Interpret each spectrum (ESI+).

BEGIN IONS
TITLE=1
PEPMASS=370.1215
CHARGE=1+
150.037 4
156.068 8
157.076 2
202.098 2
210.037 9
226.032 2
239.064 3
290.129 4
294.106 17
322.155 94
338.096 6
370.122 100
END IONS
Formula C19H19N3O3S ([M+H]+), rings plus double bonds: 12. No structure assigned. Observed at 3.1 min.

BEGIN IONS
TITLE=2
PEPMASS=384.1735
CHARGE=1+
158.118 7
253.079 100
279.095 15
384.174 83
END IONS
Fragment formulas: 279.095 C17H15N2S+, 253.079 C15H13N2S+, 158.118 C8H16NO2+. Quetiapine, OCCOCCN1CCN(C2=Nc3ccccc3Sc3ccccc32)CC1; C21H25N3O2S, [M+H]+. No standard was run. Class: Benzothiazepines. (p = 0.93). Observed at 3.8 min.
Candidates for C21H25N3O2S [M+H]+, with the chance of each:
- Quetiapine, OCCOCCN1CCN(C2=Nc3ccccc3Sc3ccccc32)CC1, p=93%
- other, p=7%

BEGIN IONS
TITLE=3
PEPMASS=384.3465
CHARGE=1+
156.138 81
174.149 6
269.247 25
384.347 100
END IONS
Ion C23H46NO3+, likely [M+H]+ of C23H45NO3; structure open. (p = 0.90). Observed at 13.2 min.

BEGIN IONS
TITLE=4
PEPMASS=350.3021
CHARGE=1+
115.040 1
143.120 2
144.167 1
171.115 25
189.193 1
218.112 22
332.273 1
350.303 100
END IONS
Ion formula C20H41NNaO2+; adduct and structure open. This ion alone may not settle the call. (p = 0.98). Observed at 10.8 min.

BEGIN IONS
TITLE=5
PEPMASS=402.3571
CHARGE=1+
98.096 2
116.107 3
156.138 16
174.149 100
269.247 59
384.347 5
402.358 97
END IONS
Fragment formulas: 384.347 C23H46NO3+, 269.247 C17H33O2+, 174.149 C9H20NO2+, 156.138 C9H18NO+. Ion C23H48NO4+, likely [M+H]+ of C23H47NO4; structure open. (p = 0.98). Observed at 10.0 min.

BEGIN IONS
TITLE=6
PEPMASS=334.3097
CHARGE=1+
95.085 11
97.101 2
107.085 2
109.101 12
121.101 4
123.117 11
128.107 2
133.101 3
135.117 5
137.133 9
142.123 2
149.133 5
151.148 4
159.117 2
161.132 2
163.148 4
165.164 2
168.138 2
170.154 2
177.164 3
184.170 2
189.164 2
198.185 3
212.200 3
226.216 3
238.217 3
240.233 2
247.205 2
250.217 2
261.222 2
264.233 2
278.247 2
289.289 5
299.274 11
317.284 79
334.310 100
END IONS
Peaks explained: 317.284 C22H37O+, 299.274 C22H35+, 137.133 C10H17+, 123.117 C9H15+, 109.101 C8H13+, 95.085 C7H11+. Ion formula C22H40NO+; adduct and structure open. (p = 1.00). Observed at 10.7 min.

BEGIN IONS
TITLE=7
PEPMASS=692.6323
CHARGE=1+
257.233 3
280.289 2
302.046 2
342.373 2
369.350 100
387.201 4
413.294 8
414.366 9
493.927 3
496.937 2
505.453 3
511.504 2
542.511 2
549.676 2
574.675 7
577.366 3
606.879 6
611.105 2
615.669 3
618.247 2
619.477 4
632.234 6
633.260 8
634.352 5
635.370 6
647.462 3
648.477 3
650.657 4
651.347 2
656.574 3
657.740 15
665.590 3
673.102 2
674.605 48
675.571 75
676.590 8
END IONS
Lipid: CE 20:3 (C47H78O2, [M+NH4]+). Observed at 28.5 min.

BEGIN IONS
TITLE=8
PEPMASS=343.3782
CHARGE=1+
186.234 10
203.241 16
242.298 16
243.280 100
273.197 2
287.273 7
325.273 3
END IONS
No annotation. Observed at 7.0 min.

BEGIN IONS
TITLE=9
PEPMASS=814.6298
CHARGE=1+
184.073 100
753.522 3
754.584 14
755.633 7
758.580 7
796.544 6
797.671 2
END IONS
Level 3: PC 38:2 | C46H88NO8P | [M+H]+. Observed at 22.0 min.

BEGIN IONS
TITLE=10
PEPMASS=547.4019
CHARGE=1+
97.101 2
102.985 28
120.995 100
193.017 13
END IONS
Tentative composition C30H59O6S+. (p = 0.88). Observed at 16.9 min.

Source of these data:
Mass spectrometer: LTQ Velos ETD
Preparation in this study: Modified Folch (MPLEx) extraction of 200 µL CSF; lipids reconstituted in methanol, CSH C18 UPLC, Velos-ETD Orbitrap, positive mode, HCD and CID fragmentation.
Method: lipidomics LC-MS/MS positive mode
Run type: pooled QC
Project: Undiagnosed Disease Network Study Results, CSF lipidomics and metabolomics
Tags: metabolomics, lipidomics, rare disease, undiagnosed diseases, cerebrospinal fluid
